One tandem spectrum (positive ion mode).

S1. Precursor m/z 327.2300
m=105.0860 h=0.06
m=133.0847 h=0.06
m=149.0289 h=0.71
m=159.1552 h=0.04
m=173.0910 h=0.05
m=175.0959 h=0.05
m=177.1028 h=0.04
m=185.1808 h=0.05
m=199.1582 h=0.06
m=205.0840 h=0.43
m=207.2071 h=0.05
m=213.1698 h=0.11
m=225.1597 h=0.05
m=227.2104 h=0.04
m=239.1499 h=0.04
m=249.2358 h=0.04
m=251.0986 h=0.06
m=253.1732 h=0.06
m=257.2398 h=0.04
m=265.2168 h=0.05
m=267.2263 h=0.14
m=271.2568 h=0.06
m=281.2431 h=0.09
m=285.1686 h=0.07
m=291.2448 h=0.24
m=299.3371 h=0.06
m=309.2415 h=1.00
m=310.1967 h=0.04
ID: Not annotated. Retention 9.7 min.

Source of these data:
Sample origin: Mus musculus; MERS coronavirus
MS platform: LTQ Orbitrap Velos
Method: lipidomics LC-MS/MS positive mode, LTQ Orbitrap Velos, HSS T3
Strain: C57BL/6J-hDPP4
Treatment: icMERS-CoV MA1 infection, 5x10^6 pfu
Material: lung
Dose: 5x10^6 pfu
Time: day 4
Dataset: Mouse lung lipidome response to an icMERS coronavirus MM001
